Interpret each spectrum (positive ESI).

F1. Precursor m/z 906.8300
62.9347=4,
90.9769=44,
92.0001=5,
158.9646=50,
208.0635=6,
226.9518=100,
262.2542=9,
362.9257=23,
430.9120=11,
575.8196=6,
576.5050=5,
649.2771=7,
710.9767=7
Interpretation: No annotation. tR 7.7 min.

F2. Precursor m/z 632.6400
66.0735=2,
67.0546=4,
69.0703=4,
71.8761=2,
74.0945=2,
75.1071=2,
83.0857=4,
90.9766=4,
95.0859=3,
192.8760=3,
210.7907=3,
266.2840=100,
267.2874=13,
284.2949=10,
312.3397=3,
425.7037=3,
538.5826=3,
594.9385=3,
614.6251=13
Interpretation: Not annotated. tR 7.6 min.

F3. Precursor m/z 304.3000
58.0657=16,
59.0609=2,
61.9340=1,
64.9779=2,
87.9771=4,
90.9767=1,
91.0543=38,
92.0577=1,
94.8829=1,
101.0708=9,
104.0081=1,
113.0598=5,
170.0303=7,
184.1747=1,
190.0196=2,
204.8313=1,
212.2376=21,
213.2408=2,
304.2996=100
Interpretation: [M]+ of C21H38N: Benzododecinium, CCCCCCCCCCCC[N+](C)(C)Cc1ccccc1, or an isomer much like it. (p = 0.95). tR 7.7 min.
Ranked candidates for C21H38N [M]+: Benzododecinium, CCCCCCCCCCCC[N+](C)(C)Cc1ccccc1, p=0.95; other, p=0.05
Annotated peaks: 58.0657 C3H8N+; 91.0543 C7H7+; 212.2376 C14H30N+; 304.2996 C21H38N+ (precursor)

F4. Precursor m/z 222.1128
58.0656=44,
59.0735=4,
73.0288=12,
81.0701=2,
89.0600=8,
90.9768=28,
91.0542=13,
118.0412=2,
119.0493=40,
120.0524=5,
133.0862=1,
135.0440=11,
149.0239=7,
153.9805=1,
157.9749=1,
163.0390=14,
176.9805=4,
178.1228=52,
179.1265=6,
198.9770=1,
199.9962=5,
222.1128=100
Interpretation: The ion is C12H16NO3+. (p = 1.00). tR 8.9 min.
Ranked candidates for C12H16NO3 [M]+: C[N+](C)(C)CC(=O)c1ccc(C(=O)O)cc1 (in silico), p=0.09; C[N+](C)(C)C(C(=O)O)C(=O)c1ccccc1 (in silico), p=0.07; other, p=0.84
Annotated peaks: 58.0656 C3H8N+; 73.0288 C3H5O2+; 91.0542 C7H7+; 119.0493 C8H7O+; 135.0440 C8H7O2+; 149.0239 C8H5O3+; 163.0390 C9H7O3+; 178.1228 C11H16NO+; 222.1128 C12H16NO3+ (precursor)

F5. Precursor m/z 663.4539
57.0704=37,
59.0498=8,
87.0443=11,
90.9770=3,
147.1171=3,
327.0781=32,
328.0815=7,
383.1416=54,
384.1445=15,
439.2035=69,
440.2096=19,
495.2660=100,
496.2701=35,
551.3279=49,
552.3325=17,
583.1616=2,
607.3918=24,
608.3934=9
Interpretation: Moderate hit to Tris(2,4-di-tert-butylphenyl)phosphate, CC(C)(C)c1ccc(OP(=O)(Oc2ccc(C(C)(C)C)cc2C(C)(C)C)Oc2ccc(C(C)(C)C)cc2C(C)(C)C)c(C(C)(C)C)c1; C42H63O4P as [M+H]+. The formula is firmer than the structure. Class: Organic acids and derivatives / Organic phosphoric acids and derivatives. tR 7.2 min.
Annotated peaks: 327.0781 C18H16O4P+; 383.1416 C22H24O4P+; 439.2035 C26H32O4P+; 495.2660 C30H40O4P+; 551.3279 C34H48O4P+; 607.3918 C38H56O4P+

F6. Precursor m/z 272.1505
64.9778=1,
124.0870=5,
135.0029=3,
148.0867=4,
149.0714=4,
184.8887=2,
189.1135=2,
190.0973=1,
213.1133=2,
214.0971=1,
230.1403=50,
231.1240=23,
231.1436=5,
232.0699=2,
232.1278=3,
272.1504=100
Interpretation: The ion is C14H18N5O+. This ion alone may not settle the call. (p = 0.97). tR 7.7 min.
Annotated peaks: 124.0870 C6H10N3+; 148.0867 C8H10N3+; 149.0714 C8H9N2O+; 230.1403 C12H16N5+; 231.1240 C12H15N4O+; 272.1504 C14H18N5O+ (precursor)

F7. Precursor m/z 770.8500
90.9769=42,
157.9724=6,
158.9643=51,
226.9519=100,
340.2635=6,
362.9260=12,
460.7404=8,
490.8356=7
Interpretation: Not annotated. tR 7.5 min.

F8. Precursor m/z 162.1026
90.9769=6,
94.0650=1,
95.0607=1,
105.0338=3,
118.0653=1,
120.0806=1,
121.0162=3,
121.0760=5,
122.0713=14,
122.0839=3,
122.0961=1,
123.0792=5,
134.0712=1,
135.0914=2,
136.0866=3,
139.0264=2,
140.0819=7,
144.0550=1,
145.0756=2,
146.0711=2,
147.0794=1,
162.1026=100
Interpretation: The ion is C9H12N3+. (p = 0.96). tR 7.2 min.
Annotated peaks: 94.0650 C6H8N+; 121.0760 C7H9N2+; 122.0713 C6H8N3+; 122.0839 C7H10N2+•; 122.0961 C8H12N+; 123.0792 C6H9N3+•; 134.0712 C7H8N3+; 135.0914 C8H11N2+; 136.0866 C7H10N3+; 145.0756 C9H9N2+; 146.0711 C8H8N3+; 162.1026 C9H12N3+ (precursor)

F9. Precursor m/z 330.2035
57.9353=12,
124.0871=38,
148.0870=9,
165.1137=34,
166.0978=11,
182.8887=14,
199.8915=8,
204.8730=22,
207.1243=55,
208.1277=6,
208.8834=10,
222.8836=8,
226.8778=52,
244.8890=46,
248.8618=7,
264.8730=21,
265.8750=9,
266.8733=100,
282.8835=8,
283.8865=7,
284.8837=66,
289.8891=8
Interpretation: Unknown. tR 7.7 min.

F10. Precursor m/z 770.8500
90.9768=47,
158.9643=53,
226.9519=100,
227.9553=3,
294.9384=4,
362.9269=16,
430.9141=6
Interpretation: No confident match or formula. tR 7.7 min.

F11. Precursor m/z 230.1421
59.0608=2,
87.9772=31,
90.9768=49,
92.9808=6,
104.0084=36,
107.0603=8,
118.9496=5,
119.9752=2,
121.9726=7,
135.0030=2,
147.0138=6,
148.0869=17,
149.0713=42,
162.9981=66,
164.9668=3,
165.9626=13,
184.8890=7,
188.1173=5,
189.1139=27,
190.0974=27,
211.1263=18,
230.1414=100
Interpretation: No confident match or formula. tR 7.3 min.

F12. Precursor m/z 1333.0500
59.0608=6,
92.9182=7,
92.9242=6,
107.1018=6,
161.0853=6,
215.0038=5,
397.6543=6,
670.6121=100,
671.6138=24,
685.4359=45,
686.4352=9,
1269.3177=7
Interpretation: Unassigned. tR 7.2 min.

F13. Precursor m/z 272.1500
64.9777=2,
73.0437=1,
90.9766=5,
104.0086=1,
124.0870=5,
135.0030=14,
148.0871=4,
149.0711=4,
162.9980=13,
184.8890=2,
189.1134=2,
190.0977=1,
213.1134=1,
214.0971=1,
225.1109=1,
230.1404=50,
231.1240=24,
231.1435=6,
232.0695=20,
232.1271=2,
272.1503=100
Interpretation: No annotation. tR 7.3 min.

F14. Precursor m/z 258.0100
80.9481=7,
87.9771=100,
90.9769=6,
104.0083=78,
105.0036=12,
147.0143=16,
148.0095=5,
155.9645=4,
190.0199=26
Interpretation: Not annotated. tR 7.5 min.

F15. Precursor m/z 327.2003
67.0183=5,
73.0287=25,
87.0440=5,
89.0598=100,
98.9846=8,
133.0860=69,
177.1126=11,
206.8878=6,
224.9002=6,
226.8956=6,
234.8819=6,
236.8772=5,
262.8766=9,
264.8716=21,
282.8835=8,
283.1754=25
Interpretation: [M+H]+ of C14H30O8: heptaethylene glycol, OCCOCCOCCOCCOCCOCCOCCO, or an isomer much like it. (p = 0.94). tR 8.2 min.
Ranked candidates for C14H30O8 [M+H]+: heptaethylene glycol, OCCOCCOCCOCCOCCOCCOCCO, p=0.48; other, p=0.52
Annotated peaks: 67.0183 C4H3O+; 73.0287 C3H5O2+; 87.0440 C4H7O2+; 89.0598 C4H9O2+; 133.0860 C6H13O3+; 177.1126 C8H17O4+; 283.1754 C12H27O7+

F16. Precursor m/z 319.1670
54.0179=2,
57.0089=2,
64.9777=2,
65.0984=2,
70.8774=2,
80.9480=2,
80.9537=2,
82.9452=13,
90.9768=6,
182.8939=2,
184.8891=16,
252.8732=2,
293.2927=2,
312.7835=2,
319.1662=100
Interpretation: Not annotated. tR 7.6 min.

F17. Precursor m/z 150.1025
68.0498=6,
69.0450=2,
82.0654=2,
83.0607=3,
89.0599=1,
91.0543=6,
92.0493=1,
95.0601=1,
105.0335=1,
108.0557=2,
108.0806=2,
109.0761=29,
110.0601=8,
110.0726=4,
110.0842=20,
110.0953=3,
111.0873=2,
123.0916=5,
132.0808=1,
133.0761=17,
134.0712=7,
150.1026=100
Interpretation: The ion is C8H12N3+. (p = 1.00). tR 7.6 min.
Annotated peaks: 68.0498 C4H6N+; 69.0450 C3H5N2+; 82.0654 C5H8N+; 83.0607 C4H7N2+; 91.0543 C7H7+; 108.0557 C5H6N3+; 108.0806 C7H10N+; 109.0761 C6H9N2+; 123.0916 C7H11N2+; 133.0761 C8H9N2+; 134.0712 C7H8N3+; 150.1026 C8H12N3+ (precursor)

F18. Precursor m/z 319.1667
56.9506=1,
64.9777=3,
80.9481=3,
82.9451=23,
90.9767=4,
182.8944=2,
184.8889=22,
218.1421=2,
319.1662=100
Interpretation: Unknown. tR 7.3 min.

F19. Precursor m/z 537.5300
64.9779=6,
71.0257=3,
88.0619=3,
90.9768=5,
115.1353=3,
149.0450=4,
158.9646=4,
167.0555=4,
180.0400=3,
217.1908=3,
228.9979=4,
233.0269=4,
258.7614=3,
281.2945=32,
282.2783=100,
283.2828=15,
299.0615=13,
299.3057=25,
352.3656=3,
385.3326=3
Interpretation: Unknown. tR 7.5 min.

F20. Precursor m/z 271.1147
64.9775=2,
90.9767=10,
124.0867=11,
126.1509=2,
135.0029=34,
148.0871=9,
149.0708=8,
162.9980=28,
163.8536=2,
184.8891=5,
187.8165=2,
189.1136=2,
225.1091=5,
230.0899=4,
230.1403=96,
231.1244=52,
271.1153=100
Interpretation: No confident match or formula. tR 7.6 min.

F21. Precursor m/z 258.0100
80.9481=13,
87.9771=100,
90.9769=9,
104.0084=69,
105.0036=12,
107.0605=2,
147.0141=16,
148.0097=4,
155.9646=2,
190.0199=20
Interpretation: No annotation. tR 7.1 min.

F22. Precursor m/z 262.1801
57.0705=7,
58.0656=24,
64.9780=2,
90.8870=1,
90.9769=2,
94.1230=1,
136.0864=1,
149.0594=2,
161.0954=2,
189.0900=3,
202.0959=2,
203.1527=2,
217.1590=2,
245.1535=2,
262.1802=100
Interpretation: The ion is C16H24NO2+. (p = 1.00). tR 7.2 min.
Annotated peaks: 57.0705 C4H9+; 58.0656 C3H8N+; 149.0594 C9H9O2+; 161.0954 C11H13O+; 189.0900 C12H13O2+; 217.1590 C15H21O+; 245.1535 C16H21O2+; 262.1802 C16H24NO2+ (precursor)

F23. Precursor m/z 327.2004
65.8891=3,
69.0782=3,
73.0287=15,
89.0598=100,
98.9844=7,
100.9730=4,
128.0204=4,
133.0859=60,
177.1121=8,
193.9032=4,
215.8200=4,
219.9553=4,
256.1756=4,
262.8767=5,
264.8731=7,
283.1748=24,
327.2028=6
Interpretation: [M+H]+ of C14H30O8: heptaethylene glycol, OCCOCCOCCOCCOCCOCCOCCO, or an isomer much like it. (p = 0.95). tR 8.7 min.
Ranked candidates for C14H30O8 [M+H]+: heptaethylene glycol, OCCOCCOCCOCCOCCOCCOCCO, p=0.49; other, p=0.51
Annotated peaks: 73.0287 C3H5O2+; 89.0598 C4H9O2+; 133.0859 C6H13O3+; 177.1121 C8H17O4+; 283.1748 C12H27O7+; 327.2028 C14H31O8+ (precursor)

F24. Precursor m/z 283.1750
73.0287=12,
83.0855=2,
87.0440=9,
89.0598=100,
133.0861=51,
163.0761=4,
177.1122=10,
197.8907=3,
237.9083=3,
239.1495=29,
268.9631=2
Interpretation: Putatively Hexaethylene glycol (C12H26O7, [M+H]+): OCCOCCOCCOCCOCCOCCO. (Organic oxygen compounds > Organooxygen compounds). tR 8.4 min.
Annotated peaks: 87.0440 C4H7O2+; 89.0598 C4H9O2+ (piece *CCOCCO); 133.0861 C6H13O3+ (piece *CCOCCOCCO); 177.1122 C8H17O4+ (piece *CCOCCOCCOCCO); 239.1495 C10H23O6+

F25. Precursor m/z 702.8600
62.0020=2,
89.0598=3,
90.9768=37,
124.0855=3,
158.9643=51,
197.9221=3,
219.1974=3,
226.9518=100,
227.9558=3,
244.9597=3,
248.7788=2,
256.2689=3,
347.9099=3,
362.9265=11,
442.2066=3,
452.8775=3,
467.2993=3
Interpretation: Unknown. tR 7.6 min.

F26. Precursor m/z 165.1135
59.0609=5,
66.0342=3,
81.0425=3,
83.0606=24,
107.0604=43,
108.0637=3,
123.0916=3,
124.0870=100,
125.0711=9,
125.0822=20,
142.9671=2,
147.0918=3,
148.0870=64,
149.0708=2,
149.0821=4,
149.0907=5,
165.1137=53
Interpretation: The ion is C8H13N4+. (p = 1.00). tR 7.7 min.
Annotated peaks: 59.0609 C2H7N2+; 83.0606 C4H7N2+; 107.0604 C6H7N2+; 124.0870 C6H10N3+; 125.0822 C5H9N4+; 148.0870 C8H10N3+; 165.1137 C8H13N4+ (precursor)

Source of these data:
Organism or sample type: Homo sapiens
MS platform: Q Exactive
Sample: time: day 2; extract: ethanol-water (9:1); material: feces; method: C18 reverse phase, positive ESI, Q Exactive
Tags: SEED, untargeted metabolomics, fecal
